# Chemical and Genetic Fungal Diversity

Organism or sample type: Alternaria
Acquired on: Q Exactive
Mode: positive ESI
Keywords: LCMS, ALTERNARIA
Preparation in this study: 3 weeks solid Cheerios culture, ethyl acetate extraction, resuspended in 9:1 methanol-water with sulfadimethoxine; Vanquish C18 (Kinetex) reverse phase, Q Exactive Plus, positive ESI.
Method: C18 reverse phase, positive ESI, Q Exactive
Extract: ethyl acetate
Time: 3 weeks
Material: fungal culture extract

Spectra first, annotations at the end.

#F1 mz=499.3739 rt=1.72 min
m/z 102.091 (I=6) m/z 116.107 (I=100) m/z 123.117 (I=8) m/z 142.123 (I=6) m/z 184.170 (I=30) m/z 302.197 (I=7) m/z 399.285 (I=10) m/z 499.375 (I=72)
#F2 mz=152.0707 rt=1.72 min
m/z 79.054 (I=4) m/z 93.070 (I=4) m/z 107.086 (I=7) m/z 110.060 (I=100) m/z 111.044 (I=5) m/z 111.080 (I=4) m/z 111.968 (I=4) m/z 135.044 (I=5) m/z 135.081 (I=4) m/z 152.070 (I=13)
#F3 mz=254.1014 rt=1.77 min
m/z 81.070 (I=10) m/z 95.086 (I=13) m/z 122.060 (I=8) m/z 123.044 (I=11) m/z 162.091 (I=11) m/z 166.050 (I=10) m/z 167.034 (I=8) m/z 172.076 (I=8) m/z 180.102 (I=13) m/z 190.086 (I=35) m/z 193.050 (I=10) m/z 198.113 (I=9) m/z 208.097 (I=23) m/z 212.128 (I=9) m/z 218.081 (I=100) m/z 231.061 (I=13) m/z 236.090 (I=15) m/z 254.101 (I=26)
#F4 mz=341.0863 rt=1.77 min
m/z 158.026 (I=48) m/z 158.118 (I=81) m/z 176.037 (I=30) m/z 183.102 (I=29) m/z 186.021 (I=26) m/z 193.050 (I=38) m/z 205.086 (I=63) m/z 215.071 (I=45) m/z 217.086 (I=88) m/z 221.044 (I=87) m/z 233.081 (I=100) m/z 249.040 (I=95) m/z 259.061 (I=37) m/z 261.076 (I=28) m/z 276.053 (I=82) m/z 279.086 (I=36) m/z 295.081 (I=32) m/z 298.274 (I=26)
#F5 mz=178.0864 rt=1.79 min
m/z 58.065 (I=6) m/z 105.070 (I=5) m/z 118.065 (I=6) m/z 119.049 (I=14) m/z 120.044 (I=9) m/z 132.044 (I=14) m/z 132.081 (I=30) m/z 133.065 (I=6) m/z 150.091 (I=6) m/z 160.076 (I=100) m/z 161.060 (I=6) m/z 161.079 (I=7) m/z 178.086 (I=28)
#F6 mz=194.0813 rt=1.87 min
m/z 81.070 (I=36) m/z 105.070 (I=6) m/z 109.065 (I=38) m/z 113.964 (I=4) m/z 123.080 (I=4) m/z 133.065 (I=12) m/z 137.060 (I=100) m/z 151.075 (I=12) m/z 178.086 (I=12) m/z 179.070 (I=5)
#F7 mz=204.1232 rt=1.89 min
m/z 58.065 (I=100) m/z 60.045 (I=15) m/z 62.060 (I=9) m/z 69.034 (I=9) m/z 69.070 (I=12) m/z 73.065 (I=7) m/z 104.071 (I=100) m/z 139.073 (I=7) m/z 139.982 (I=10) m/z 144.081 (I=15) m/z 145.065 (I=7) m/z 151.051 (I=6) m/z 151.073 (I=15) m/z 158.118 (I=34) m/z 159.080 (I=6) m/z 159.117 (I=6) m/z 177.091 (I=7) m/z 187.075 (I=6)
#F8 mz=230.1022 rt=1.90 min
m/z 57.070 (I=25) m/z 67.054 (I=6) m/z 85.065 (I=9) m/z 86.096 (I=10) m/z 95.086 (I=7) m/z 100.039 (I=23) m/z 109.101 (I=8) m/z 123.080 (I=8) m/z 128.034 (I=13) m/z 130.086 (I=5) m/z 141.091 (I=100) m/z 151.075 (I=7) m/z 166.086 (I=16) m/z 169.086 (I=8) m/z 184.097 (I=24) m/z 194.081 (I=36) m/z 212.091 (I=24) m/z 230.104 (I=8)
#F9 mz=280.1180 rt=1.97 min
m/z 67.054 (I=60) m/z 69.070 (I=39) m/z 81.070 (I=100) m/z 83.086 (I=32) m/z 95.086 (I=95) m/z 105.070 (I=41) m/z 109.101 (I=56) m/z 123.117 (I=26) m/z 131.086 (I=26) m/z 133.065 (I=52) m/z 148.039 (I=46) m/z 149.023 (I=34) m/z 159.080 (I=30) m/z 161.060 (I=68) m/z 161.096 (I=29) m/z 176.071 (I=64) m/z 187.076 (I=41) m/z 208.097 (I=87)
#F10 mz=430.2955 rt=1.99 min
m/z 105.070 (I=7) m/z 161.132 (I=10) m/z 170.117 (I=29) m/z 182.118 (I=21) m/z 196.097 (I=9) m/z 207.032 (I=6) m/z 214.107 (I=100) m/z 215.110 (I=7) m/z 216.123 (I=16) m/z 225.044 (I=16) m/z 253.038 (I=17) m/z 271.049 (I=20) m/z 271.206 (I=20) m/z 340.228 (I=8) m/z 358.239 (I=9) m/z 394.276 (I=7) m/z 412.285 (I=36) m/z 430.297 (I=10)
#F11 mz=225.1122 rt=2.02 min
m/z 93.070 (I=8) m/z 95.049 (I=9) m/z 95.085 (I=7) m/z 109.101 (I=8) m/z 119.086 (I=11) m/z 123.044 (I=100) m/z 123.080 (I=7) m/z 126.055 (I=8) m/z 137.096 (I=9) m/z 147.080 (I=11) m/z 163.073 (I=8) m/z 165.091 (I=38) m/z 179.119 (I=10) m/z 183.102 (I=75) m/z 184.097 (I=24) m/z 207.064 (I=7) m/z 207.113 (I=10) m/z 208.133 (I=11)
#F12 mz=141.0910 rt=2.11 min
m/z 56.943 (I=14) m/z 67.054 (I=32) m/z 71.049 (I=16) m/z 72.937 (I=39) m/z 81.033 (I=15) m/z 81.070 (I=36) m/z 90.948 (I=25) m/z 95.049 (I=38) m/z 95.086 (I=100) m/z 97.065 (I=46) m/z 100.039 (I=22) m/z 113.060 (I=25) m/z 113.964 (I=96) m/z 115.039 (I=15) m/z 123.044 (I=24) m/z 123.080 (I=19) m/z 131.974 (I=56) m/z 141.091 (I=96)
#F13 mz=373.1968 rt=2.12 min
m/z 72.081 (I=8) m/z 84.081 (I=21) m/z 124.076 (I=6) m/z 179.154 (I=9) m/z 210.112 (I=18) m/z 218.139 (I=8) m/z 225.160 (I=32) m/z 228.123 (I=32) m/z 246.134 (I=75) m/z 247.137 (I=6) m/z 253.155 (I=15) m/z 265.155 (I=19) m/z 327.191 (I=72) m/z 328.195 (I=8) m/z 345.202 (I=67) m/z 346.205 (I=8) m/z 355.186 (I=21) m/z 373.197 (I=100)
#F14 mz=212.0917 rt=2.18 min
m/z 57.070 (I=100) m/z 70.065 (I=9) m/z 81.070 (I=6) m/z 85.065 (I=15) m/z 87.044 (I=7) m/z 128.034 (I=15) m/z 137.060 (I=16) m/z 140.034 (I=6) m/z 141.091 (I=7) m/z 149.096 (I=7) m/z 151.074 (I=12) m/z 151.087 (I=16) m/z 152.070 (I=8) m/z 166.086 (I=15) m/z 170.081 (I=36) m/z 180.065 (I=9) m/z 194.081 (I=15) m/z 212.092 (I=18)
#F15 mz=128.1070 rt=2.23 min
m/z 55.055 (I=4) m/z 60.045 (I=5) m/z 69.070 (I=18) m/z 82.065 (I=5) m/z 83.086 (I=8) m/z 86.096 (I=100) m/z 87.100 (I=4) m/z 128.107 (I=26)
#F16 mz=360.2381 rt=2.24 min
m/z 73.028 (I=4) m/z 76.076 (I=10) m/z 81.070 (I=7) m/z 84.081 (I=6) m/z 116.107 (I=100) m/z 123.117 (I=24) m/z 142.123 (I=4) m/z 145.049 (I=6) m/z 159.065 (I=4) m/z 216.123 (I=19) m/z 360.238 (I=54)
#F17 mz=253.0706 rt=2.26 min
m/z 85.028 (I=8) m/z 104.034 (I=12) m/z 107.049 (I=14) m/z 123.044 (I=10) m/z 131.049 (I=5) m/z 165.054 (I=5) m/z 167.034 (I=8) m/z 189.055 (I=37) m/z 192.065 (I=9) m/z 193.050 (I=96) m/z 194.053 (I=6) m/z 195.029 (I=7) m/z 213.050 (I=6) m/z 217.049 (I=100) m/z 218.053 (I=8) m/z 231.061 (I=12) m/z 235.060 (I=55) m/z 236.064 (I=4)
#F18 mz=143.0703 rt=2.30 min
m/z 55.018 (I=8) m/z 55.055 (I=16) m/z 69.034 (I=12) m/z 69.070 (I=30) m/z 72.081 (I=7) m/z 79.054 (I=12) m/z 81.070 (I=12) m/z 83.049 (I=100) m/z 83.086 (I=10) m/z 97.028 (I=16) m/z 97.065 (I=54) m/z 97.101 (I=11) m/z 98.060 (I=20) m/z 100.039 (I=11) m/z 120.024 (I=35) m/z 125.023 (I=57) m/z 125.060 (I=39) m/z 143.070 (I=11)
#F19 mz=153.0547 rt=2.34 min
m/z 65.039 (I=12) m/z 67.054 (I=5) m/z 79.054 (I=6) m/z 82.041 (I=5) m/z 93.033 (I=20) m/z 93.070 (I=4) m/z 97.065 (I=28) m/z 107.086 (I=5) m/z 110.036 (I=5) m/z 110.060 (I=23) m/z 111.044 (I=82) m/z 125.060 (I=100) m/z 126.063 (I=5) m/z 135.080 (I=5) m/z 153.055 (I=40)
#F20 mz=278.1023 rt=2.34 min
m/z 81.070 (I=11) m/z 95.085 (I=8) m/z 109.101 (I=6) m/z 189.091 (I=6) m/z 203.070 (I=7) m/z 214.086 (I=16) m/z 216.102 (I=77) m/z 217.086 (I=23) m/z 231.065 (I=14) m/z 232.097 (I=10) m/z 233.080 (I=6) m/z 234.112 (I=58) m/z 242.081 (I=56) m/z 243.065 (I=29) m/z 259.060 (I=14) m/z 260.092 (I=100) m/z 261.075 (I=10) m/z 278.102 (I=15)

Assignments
F1 (499.3739): Likely formula C27H50N2O6 ([M+H]+, ion C27H51N2O6+).
F2 (152.0707): Composition C8H10NO2+; not identified further.
F3 (254.1014): Composition C12H16NO5+; not identified further.
Chance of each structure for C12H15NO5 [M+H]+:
  O=Cc1ccc2n1CC1(CC(O)C(O)CO1)OC2 0.12
  other 0.88
F4 (341.0863): Likely formula C15H16O9 ([M+H]+, ion C15H17O9+).
F5 (178.0864): Composition C10H12NO2+; not identified further.
Chance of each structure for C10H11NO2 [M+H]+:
  5-Hydroxytryptophol, OCCc1c[nH]c2ccc(O)cc12 0.11
  2-(1H-indol-3-yl)ethane-1,1-diol, OC(O)Cc1c[nH]c2ccccc12 0.04
  other 0.85
F6 (194.0813): Composition C10H12NO3+; not identified further.
F7 (204.1232): Composition C9H18NO4+; not identified further. Likely class: Carboxylic acids and derivatives.
F8 (230.1022): Fragment formulas: 212.091 C10H14NO4+, 194.081 C10H12NO3+, 184.097 C9H14NO3+, 141.091 C8H13O2+, 100.039 C4H6NO2+, 57.070 C4H9+. Likely formula C10H15NO5 ([M+H]+, ion C10H16NO5+).
F9 (280.1180): Likely formula C14H17NO5 ([M+H]+, ion C14H18NO5+).
Chance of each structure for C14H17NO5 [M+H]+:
  C=C1C(O)C2(C(=O)N1OC)C(=CCC)C=CC(=O)C2O 0.43
  CCC=C1C=CC(=O)C(O)C12C(=O)N(OC)C1(C)OC21 0.07
  other 0.50
F10 (430.2955): Level 3: C26H39NO4 | [M+H]+ | C1(C)CC(C)CC2C=CC(C3(C)OC3C)C(C(=O)c3c(O)c(C(C)CC)n(C)c3O)C12 or isomer
F11 (225.1122): Likely formula C12H16O4 ([M+H]+, ion C12H17O4+).
F12 (141.0910): Assigned ions: 97.065 C6H9O+, 95.086 C7H11+, 95.049 C6H7O+. Composition C8H13O2+; not identified further.
F13 (373.1968): Assigned ions: 345.202 C16H29N2O6+, 327.191 C16H27N2O5+, 246.134 C11H20NO5+. Composition C17H29N2O7+; not identified further.
F14 (212.0917): Composition C10H14NO4+; not identified further.
F15 (128.1070): Composition C7H14NO+; not identified further.
Chance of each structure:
  3-Amino-5-methylhexanoic acid, CC(C)CC(N)CC(=O)O as [M+H-H2O]+ 0.24
  4-butylazetidin-2-one, CCCCC1CC(=O)N1 as [M+H]+ 0.05
  3-Amino-4-methylhexanoic acid, CCC(C)C(N)CC(=O)O as [M+H-H2O]+ 0.04
  4-(2-methylpropyl)azetidin-2-one, CC(C)CC1CC(=O)N1 as [M+H]+ 0.03
  other 0.64
F16 (360.2381): Likely formula C18H33NO6 ([M+H]+, ion C18H34NO6+).
F17 (253.0706): Likely formula C12H12O6 ([M+H]+, ion C12H13O6+).
Chance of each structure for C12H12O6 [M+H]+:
  CC1(O)CC(=O)c2c(CC(=O)O)cc(O)cc2O1 (in silico) 0.12
  other 0.88
F18 (143.0703): Composition C7H11O3+; not identified further.
F19 (153.0547): Composition C8H9O3+; not identified further.
F20 (278.1023): Composition C14H16NO5+; not identified further.
